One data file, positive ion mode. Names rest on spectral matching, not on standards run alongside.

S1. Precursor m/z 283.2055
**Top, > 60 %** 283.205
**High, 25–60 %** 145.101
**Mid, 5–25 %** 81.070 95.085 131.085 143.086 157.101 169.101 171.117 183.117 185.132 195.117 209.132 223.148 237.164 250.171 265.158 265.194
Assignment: Ion formula C20H27O+; adduct and structure open. tR 4.6 min.
Fragment ions: m/z 81.070 C6H9+; m/z 95.085 C7H11+; m/z 143.086 C11H11+; m/z 169.101 C13H13+; m/z 183.117 C14H15+; m/z 185.132 C14H17+ loss of C6H10O; m/z 195.117 C15H15+ loss of C5H12O; m/z 209.132 C16H17+ loss of C4H10O; m/z 223.148 C17H19+ loss of C3H8O; m/z 237.164 C18H21+ loss of C2H6O; m/z 250.171 C19H22+•; m/z 265.194 C20H25+ loss of H2O; m/z 283.205 C20H27O+ (precursor)

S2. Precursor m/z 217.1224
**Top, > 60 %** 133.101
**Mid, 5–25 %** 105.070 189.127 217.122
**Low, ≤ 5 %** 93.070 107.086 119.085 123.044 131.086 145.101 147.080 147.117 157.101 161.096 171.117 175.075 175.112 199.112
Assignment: Ion formula C14H17O2+; adduct and structure open. tR 4.5 min.
Fragment ions: m/z 105.070 C8H9+; m/z 189.127 C13H17O+ loss of CO; m/z 217.122 C14H17O2+ (precursor)

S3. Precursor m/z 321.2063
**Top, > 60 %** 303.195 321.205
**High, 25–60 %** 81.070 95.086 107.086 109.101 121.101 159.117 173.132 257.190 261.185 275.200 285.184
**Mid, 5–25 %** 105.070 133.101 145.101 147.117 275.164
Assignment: Ion formula C19H29O4+; adduct and structure open. tR 4.3 min.
Fragment ions: m/z 81.070 C6H9+; m/z 95.086 C7H11+; m/z 105.070 C8H9+; m/z 107.086 C8H11+; m/z 109.101 C8H13+; m/z 257.190 C18H25O+ loss of CH2O2 + H2O; m/z 261.185 C17H25O2+ loss of C2H4O2; m/z 275.164 C17H23O3+ loss of C2H6O; m/z 275.200 C18H27O2+ loss of CH2O2; m/z 285.184 C19H25O2+ loss of 2 H2O; m/z 303.195 C19H27O3+ loss of H2O; m/z 321.205 C19H29O4+ (precursor)

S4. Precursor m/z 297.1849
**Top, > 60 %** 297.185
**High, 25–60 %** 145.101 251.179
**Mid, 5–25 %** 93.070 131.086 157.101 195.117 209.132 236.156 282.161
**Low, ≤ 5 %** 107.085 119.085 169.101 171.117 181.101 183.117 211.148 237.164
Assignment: Ion formula C20H25O2+; adduct and structure open. Class: Prenol lipids. tR 4.6 min.
Fragment ions: m/z 93.070 C7H9+; m/z 107.085 C8H11+; m/z 119.085 C9H11+; m/z 169.101 C13H13+; m/z 181.101 C14H13+; m/z 183.117 C14H15+; m/z 195.117 C15H15+; m/z 209.132 C16H17+ loss of C4H8O2; m/z 211.148 C16H19+ loss of C4H6O2; m/z 236.156 C18H20+•; m/z 237.164 C18H21+ loss of C2H4O2; m/z 251.179 C19H23+ loss of CH2O2; m/z 282.161 C19H22O2+•; m/z 297.185 C20H25O2+ (precursor)

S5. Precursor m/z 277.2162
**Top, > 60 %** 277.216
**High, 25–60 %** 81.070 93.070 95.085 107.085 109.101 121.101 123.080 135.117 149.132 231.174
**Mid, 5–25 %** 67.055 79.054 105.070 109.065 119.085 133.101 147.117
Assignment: Ion formula C18H29O2+; adduct and structure open. tR 4.4 min.
Fragment ions: m/z 67.055 C5H7+; m/z 79.054 C6H7+; m/z 81.070 C6H9+; m/z 93.070 C7H9+; m/z 95.085 C7H11+; m/z 105.070 C8H9+; m/z 107.085 C8H11+; m/z 109.065 C7H9O+; m/z 109.101 C8H13+; m/z 119.085 C9H11+; m/z 123.080 C8H11O+; m/z 149.132 C11H17+; m/z 231.174 C16H23O+ loss of C2H6O; m/z 277.216 C18H29O2+ (precursor)

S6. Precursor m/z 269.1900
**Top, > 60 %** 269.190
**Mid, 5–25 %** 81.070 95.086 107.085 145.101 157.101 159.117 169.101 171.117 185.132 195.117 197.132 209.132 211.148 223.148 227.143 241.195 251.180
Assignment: Ion formula C19H25O+; adduct and structure open. tR 4.3 min.
Fragment ions: m/z 81.070 C6H9+; m/z 95.086 C7H11+; m/z 107.085 C8H11+; m/z 169.101 C13H13+; m/z 185.132 C14H17+ loss of C5H8O; m/z 195.117 C15H15+ loss of C4H10O; m/z 197.132 C15H17+ loss of C4H8O; m/z 209.132 C16H17+ loss of C3H8O; m/z 211.148 C16H19+ loss of C3H6O; m/z 223.148 C17H19+ loss of C2H6O; m/z 227.143 C16H19O+ loss of C3H6; m/z 241.195 C18H25+ loss of CO; m/z 251.180 C19H23+ loss of H2O; m/z 269.190 C19H25O+ (precursor)

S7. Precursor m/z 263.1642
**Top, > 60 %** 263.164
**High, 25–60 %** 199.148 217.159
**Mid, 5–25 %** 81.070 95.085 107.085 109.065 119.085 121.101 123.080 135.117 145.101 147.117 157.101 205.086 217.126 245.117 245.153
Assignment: Ion formula C16H23O3+; adduct and structure open. tR 4.3 min.
Fragment ions: m/z 81.070 C6H9+; m/z 95.085 C7H11+; m/z 107.085 C8H11+; m/z 109.065 C7H9O+; m/z 119.085 C9H11+; m/z 123.080 C8H11O+; m/z 199.148 C15H19+ loss of CH2O2 + H2O; m/z 205.086 C12H13O3+ loss of C4H10; m/z 217.159 C15H21O+ loss of CH2O2; m/z 245.153 C16H21O2+ loss of H2O; m/z 263.164 C16H23O3+ (precursor)

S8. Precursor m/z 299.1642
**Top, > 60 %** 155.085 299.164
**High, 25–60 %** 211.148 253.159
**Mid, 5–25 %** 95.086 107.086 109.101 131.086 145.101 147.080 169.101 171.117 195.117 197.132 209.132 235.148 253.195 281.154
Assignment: Ion formula C19H23O3+; adduct and structure open. tR 4.5 min.
Fragment ions: m/z 95.086 C7H11+; m/z 107.086 C8H11+; m/z 109.101 C8H13+; m/z 147.080 C10H11O+; m/z 155.085 C12H11+; m/z 169.101 C13H13+; m/z 195.117 C15H15+; m/z 197.132 C15H17+; m/z 209.132 C16H17+ loss of C3H6O3; m/z 211.148 C16H19+ loss of C3H4O3; m/z 235.148 C18H19+ loss of CH2O2 + H2O; m/z 253.159 C18H21O+ loss of CH2O2; m/z 281.154 C19H21O2+ loss of H2O; m/z 299.164 C19H23O3+ (precursor)

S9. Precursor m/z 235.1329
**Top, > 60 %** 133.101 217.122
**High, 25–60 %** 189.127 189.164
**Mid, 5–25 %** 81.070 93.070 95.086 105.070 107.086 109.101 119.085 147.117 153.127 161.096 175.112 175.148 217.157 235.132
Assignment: Ion formula C14H19O3+; adduct and structure open. tR 4.5 min.
Fragment ions: m/z 81.070 C6H9+; m/z 93.070 C7H9+; m/z 95.086 C7H11+; m/z 105.070 C8H9+; m/z 107.086 C8H11+; m/z 109.101 C8H13+; m/z 119.085 C9H11+; m/z 153.127 C10H17O+ loss of C4H2O2; m/z 161.096 C11H13O+ loss of C3H6O2; m/z 175.112 C12H15O+ loss of C2H4O2; m/z 189.127 C13H17O+ loss of CH2O2; m/z 217.122 C14H17O2+ loss of H2O; m/z 235.132 C14H19O3+ (precursor)

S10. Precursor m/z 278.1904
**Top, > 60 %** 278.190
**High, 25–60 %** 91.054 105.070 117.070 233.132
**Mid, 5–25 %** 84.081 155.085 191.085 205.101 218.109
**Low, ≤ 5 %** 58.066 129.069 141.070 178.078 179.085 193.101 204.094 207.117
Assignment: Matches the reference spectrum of Amitriptyline. Formula C20H23N, ion [M+H]+, structure CN(C)CCC=C1c2ccccc2CCc2ccccc21. Regioisomers cannot be ruled out by MS2. Compound class: Benzenoids > Dibenzocycloheptenes. tR 4.4 min.
Fragment ions: m/z 58.066 C3H8N+ dimethyliminium; m/z 84.081 C5H10N+; m/z 91.054 C7H7+ benzyl/tropylium; m/z 105.070 C8H9+; m/z 117.070 C9H9+; m/z 129.069 C10H9+; m/z 141.070 C11H9+; m/z 155.085 C12H11+; m/z 179.085 C14H11+ loss of C6H13N; m/z 191.085 C15H11+ loss of C5H13N; m/z 193.101 C15H13+ loss of C5H11N; m/z 205.101 C16H13+ loss of C4H11N; m/z 207.117 C16H15+ loss of C4H9N; m/z 218.109 C17H14+•; m/z 233.132 C18H17+ loss of C2H7N; m/z 278.190 C20H24N+ (precursor)

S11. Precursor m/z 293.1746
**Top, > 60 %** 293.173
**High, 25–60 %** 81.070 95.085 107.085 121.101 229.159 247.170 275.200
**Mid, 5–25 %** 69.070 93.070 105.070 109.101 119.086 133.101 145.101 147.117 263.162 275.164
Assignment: Ion formula C17H25O4+; adduct and structure open. tR 4.3 min.
Fragment ions: m/z 69.070 C5H9+; m/z 81.070 C6H9+; m/z 93.070 C7H9+; m/z 95.085 C7H11+; m/z 105.070 C8H9+; m/z 107.085 C8H11+; m/z 109.101 C8H13+; m/z 119.086 C9H11+; m/z 229.159 C16H21O+ loss of CH2O2 + H2O; m/z 247.170 C16H23O2+ loss of CH2O2; m/z 275.164 C17H23O3+ loss of H2O; m/z 293.173 C17H25O4+ (precursor)

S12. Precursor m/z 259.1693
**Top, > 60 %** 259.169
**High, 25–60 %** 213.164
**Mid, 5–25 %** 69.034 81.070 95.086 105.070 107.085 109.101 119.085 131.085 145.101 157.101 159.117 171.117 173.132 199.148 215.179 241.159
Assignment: Ion formula C17H23O2+; adduct and structure open. tR 4.3 min.
Fragment ions: m/z 69.034 C4H5O+; m/z 81.070 C6H9+; m/z 95.086 C7H11+; m/z 105.070 C8H9+; m/z 107.085 C8H11+; m/z 109.101 C8H13+; m/z 119.085 C9H11+; m/z 199.148 C15H19+ loss of C2H4O2; m/z 213.164 C16H21+ loss of CH2O2; m/z 215.179 C16H23+ loss of CO2; m/z 241.159 C17H21O+ loss of H2O; m/z 259.169 C17H23O2+ (precursor)

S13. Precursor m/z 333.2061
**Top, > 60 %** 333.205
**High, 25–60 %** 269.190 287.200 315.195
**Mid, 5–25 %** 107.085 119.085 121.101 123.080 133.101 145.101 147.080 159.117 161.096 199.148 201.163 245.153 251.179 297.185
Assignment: C20H29O4+; most likely C20H28O4 as [M+H]+. No structure assigned. tR 4.3 min.
Fragment ions: m/z 107.085 C8H11+; m/z 119.085 C9H11+; m/z 123.080 C8H11O+; m/z 147.080 C10H11O+; m/z 161.096 C11H13O+; m/z 199.148 C15H19+; m/z 201.163 C15H21+; m/z 245.153 C16H21O2+ loss of C4H8O2; m/z 251.179 C19H23+ loss of CH6O4; m/z 269.190 C19H25O+ loss of CH2O2 + H2O; m/z 287.200 C19H27O2+ loss of CH2O2; m/z 297.185 C20H25O2+ loss of 2 H2O; m/z 315.195 C20H27O3+ loss of H2O; m/z 333.205 C20H29O4+ (precursor)

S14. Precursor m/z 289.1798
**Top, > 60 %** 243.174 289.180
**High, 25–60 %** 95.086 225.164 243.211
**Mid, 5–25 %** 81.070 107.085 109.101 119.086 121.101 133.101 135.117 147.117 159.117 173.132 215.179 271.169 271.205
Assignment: Ion formula C18H25O3+; adduct and structure open. tR 4.2 min.
Fragment ions: m/z 81.070 C6H9+; m/z 95.086 C7H11+; m/z 107.085 C8H11+; m/z 109.101 C8H13+; m/z 119.086 C9H11+; m/z 215.179 C16H23+ loss of C2H2O3; m/z 225.164 C17H21+ loss of CH2O2 + H2O; m/z 243.174 C17H23O+ loss of CH2O2; m/z 271.169 C18H23O2+ loss of H2O; m/z 289.180 C18H25O3+ (precursor)

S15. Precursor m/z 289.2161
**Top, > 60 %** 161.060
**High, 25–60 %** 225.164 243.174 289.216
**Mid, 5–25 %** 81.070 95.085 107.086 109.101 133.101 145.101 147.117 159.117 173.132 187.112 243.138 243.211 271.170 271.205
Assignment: Ion formula C19H29O2+; adduct and structure open. tR 4.4 min.
Fragment ions: m/z 81.070 C6H9+; m/z 95.085 C7H11+; m/z 107.086 C8H11+; m/z 109.101 C8H13+; m/z 161.060 C10H9O2+; m/z 187.112 C13H15O+; m/z 225.164 C17H21+ loss of C2H8O2; m/z 243.174 C17H23O+ loss of C2H6O; m/z 243.211 C18H27+ loss of CH2O2; m/z 271.205 C19H27O+ loss of H2O; m/z 289.216 C19H29O2+ (precursor)

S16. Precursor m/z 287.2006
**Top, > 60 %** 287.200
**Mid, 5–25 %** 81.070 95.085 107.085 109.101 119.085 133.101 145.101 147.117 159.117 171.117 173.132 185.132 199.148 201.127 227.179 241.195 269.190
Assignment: Ion formula C19H27O2+; adduct and structure open. tR 4.6 min.
Fragment ions: m/z 81.070 C6H9+; m/z 95.085 C7H11+; m/z 107.085 C8H11+; m/z 109.101 C8H13+; m/z 119.085 C9H11+; m/z 185.132 C14H17+; m/z 199.148 C15H19+ loss of C4H8O2; m/z 201.127 C14H17O+ loss of C5H10O; m/z 227.179 C17H23+ loss of C2H4O2; m/z 241.195 C18H25+ loss of CH2O2; m/z 269.190 C19H25O+ loss of H2O; m/z 287.200 C19H27O2+ (precursor)

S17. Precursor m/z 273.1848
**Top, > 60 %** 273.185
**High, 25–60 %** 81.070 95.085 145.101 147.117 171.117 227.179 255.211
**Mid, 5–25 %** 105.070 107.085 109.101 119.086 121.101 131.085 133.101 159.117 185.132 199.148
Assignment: Ion formula C18H25O2+; adduct and structure open. tR 4.6 min.
Fragment ions: m/z 81.070 C6H9+; m/z 95.085 C7H11+; m/z 105.070 C8H9+; m/z 107.085 C8H11+; m/z 109.101 C8H13+; m/z 119.086 C9H11+; m/z 185.132 C14H17+ loss of C4H8O2; m/z 199.148 C15H19+ loss of C3H6O2; m/z 227.179 C17H23+ loss of CH2O2; m/z 273.185 C18H25O2+ (precursor)

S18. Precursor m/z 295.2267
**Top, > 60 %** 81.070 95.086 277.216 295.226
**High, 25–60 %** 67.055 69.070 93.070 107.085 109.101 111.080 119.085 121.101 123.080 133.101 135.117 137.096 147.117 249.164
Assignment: Ion formula C18H31O3+; adduct and structure open. tR 4.4 min.
Fragment ions: m/z 67.055 C5H7+; m/z 69.070 C5H9+; m/z 81.070 C6H9+; m/z 93.070 C7H9+; m/z 95.086 C7H11+; m/z 107.085 C8H11+; m/z 109.101 C8H13+; m/z 111.080 C7H11O+; m/z 119.085 C9H11+; m/z 123.080 C8H11O+; m/z 137.096 C9H13O+; m/z 277.216 C18H29O2+ loss of H2O; m/z 295.226 C18H31O3+ (precursor)

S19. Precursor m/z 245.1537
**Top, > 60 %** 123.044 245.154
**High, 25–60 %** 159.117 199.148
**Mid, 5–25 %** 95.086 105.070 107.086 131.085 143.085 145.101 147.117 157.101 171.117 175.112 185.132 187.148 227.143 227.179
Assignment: Ion formula C16H21O2+; adduct and structure open. tR 4.3 min.
Fragment ions: m/z 95.086 C7H11+; m/z 105.070 C8H9+; m/z 107.086 C8H11+; m/z 123.044 C7H7O2+; m/z 143.085 C11H11+; m/z 175.112 C12H15O+ loss of C4H6O; m/z 185.132 C14H17+ loss of C2H4O2; m/z 187.148 C14H19+ loss of C2H2O2; m/z 199.148 C15H19+ loss of CH2O2; m/z 227.143 C16H19O+ loss of H2O; m/z 245.154 C16H21O2+ (precursor)

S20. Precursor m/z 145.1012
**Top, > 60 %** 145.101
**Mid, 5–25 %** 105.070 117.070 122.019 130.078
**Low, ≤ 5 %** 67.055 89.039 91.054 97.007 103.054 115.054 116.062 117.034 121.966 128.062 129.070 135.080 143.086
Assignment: Ion formula C11H13+; adduct and structure open. tR 4.4 min.
Fragment ions: m/z 89.039 C7H5+ loss of C4H8; m/z 91.054 C7H7+ loss of C4H6; m/z 103.054 C8H7+ loss of C3H6; m/z 105.070 C8H9+ loss of C3H4; m/z 115.054 C9H7+ loss of C2H6; m/z 117.070 C9H9+ loss of C2H4; m/z 129.070 C10H9+ loss of CH4; m/z 130.078 C10H10+•
Ranked candidates for C11H14O [M+H-H2O]+: 4-methyl-1,2,3,4-tetrahydronaphthalen-1-ol, CC1CCC(O)c2ccccc21 4%; 1-methyl-3,4-dihydro-2H-naphthalen-1-ol, CC1(O)CCCc2ccccc21 4%; 2,2-dimethyl-1,3-dihydroinden-1-ol, CC1(C)Cc2ccccc2C1O 3%; not listed 89%

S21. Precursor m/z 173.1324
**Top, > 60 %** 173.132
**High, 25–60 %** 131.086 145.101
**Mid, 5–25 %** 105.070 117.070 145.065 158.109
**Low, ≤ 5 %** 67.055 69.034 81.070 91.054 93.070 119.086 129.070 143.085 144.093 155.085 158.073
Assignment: Ion formula C13H17+; adduct and structure open. tR 4.2 min.
Fragment ions: m/z 81.070 C6H9+ loss of C7H8; m/z 91.054 C7H7+ loss of C6H10; m/z 93.070 C7H9+ loss of C6H8; m/z 105.070 C8H9+ loss of C5H8; m/z 117.070 C9H9+ loss of C4H8; m/z 119.086 C9H11+ loss of C4H6; m/z 129.070 C10H9+ loss of C3H8; m/z 143.085 C11H11+ loss of C2H6; m/z 158.109 C12H14+•

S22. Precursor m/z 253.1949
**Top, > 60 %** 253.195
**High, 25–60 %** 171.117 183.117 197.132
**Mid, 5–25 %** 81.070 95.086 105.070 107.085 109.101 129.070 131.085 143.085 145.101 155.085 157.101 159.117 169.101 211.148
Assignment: Ion formula C19H25+; adduct and structure open. tR 4.4 min.
Fragment ions: m/z 81.070 C6H9+; m/z 95.086 C7H11+; m/z 105.070 C8H9+; m/z 107.085 C8H11+; m/z 109.101 C8H13+; m/z 129.070 C10H9+; m/z 143.085 C11H11+; m/z 155.085 C12H11+ loss of C7H14; m/z 169.101 C13H13+ loss of C6H12; m/z 183.117 C14H15+ loss of C5H10; m/z 197.132 C15H17+ loss of C4H8; m/z 211.148 C16H19+ loss of C3H6; m/z 253.195 C19H25+ (precursor)

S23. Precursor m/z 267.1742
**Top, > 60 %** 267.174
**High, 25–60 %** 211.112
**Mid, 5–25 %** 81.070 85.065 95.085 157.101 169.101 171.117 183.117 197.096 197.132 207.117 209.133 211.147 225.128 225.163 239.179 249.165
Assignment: Ion formula C19H23O+; adduct and structure open. tR 4.5 min.
Fragment ions: m/z 81.070 C6H9+; m/z 85.065 C5H9O+; m/z 95.085 C7H11+; m/z 169.101 C13H13+ loss of C6H10O; m/z 183.117 C14H15+ loss of C5H8O; m/z 197.096 C14H13O+ loss of C5H10; m/z 197.132 C15H17+ loss of C4H6O; m/z 207.117 C16H15+ loss of C3H8O; m/z 209.133 C16H17+ loss of C3H6O; m/z 211.112 C15H15O+ loss of C4H8; m/z 225.128 C16H17O+ loss of C3H6; m/z 225.163 C17H21+ loss of C2H2O; m/z 239.179 C18H23+ loss of CO; m/z 267.174 C19H23O+ (precursor)

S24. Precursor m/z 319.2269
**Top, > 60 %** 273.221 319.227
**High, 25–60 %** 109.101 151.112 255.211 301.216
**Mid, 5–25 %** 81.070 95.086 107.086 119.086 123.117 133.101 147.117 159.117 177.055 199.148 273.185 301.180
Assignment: Ion formula C20H31O3+; adduct and structure open. Class: Prenol lipids. tR 4.5 min.
Fragment ions: m/z 81.070 C6H9+; m/z 95.086 C7H11+; m/z 107.086 C8H11+; m/z 109.101 C8H13+; m/z 119.086 C9H11+; m/z 123.117 C9H15+; m/z 151.112 C10H15O+; m/z 177.055 C10H9O3+; m/z 199.148 C15H19+; m/z 255.211 C19H27+ loss of CH2O2 + H2O; m/z 273.185 C18H25O2+ loss of C2H6O; m/z 273.221 C19H29O+ loss of CH2O2; m/z 301.216 C20H29O2+ loss of H2O; m/z 319.227 C20H31O3+ (precursor)

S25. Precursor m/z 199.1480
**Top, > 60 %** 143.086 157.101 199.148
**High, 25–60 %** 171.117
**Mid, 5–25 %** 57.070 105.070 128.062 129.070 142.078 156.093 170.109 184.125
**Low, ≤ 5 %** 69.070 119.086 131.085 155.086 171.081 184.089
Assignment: Ion formula C15H19+; adduct and structure open. tR 4.4 min.
Fragment ions: m/z 57.070 C4H9+; m/z 69.070 C5H9+; m/z 105.070 C8H9+ loss of C7H10; m/z 129.070 C10H9+ loss of C5H10; m/z 143.086 C11H11+ loss of C4H8; m/z 156.093 C12H12+•; m/z 170.109 C13H14+•; m/z 184.125 C14H16+•; m/z 199.148 C15H19+ (precursor)

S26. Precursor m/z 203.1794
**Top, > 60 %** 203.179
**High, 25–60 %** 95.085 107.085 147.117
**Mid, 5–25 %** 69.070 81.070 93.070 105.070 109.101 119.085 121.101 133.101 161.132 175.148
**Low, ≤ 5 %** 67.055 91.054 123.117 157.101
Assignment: Ion formula C15H23+; adduct and structure open. tR 4.5 min.
Fragment ions: m/z 67.055 C5H7+; m/z 69.070 C5H9+; m/z 81.070 C6H9+; m/z 91.054 C7H7+; m/z 93.070 C7H9+; m/z 95.085 C7H11+; m/z 105.070 C8H9+ loss of C7H14; m/z 107.085 C8H11+ loss of C7H12; m/z 109.101 C8H13+ loss of C7H10; m/z 119.085 C9H11+ loss of C6H12; m/z 123.117 C9H15+ loss of C6H8; m/z 161.132 C12H17+ loss of C3H6; m/z 175.148 C13H19+ loss of C2H4; m/z 203.179 C15H23+ (precursor)

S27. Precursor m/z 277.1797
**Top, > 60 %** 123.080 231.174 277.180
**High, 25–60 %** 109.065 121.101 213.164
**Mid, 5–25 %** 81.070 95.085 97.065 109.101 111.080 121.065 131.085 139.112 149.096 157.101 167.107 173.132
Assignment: Ion formula C17H25O3+; adduct and structure open. tR 4.6 min.
Fragment ions: m/z 81.070 C6H9+; m/z 95.085 C7H11+; m/z 97.065 C6H9O+; m/z 109.065 C7H9O+; m/z 109.101 C8H13+; m/z 111.080 C7H11O+; m/z 121.065 C8H9O+; m/z 123.080 C8H11O+; m/z 139.112 C9H15O+; m/z 149.096 C10H13O+; m/z 167.107 C10H15O2+; m/z 213.164 C16H21+ loss of CH2O2 + H2O; m/z 231.174 C16H23O+ loss of CH2O2; m/z 277.180 C17H25O3+ (precursor)
Ranked candidates for C17H24O3 [M+H]+: 13-Keto-8(14)-Podocarpen-18-oic acid, CC1(C(=O)O)CCCC2(C)C3CCC(=O)C=C3CCC12 44%; not listed 56%

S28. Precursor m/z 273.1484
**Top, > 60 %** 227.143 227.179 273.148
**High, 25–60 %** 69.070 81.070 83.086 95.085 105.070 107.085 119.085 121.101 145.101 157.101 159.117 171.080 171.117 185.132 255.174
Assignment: Ion formula C17H21O3+; adduct and structure open. tR 4.3 min.
Fragment ions: m/z 69.070 C5H9+; m/z 81.070 C6H9+; m/z 83.086 C6H11+; m/z 95.085 C7H11+; m/z 105.070 C8H9+; m/z 107.085 C8H11+; m/z 119.085 C9H11+; m/z 171.080 C12H11O+; m/z 185.132 C14H17+ loss of C3H4O3; m/z 227.143 C16H19O+ loss of CH2O2; m/z 273.148 C17H21O3+ (precursor)

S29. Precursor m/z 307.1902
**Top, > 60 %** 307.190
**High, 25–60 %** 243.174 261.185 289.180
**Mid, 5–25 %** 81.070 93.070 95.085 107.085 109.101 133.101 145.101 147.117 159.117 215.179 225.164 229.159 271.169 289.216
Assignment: Ion formula C18H27O4+; adduct and structure open. tR 4.4 min.
Fragment ions: m/z 81.070 C6H9+; m/z 93.070 C7H9+; m/z 95.085 C7H11+; m/z 107.085 C8H11+; m/z 109.101 C8H13+; m/z 215.179 C16H23+ loss of C2H4O4; m/z 225.164 C17H21+ loss of CH6O4; m/z 229.159 C16H21O+ loss of C2H6O3; m/z 243.174 C17H23O+ loss of CH2O2 + H2O; m/z 261.185 C17H25O2+ loss of CH2O2; m/z 271.169 C18H23O2+ loss of 2 H2O; m/z 289.180 C18H25O3+ loss of H2O; m/z 307.190 C18H27O4+ (precursor)

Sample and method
Source given for the study: environmental samples
Instrument: Q Exactive
This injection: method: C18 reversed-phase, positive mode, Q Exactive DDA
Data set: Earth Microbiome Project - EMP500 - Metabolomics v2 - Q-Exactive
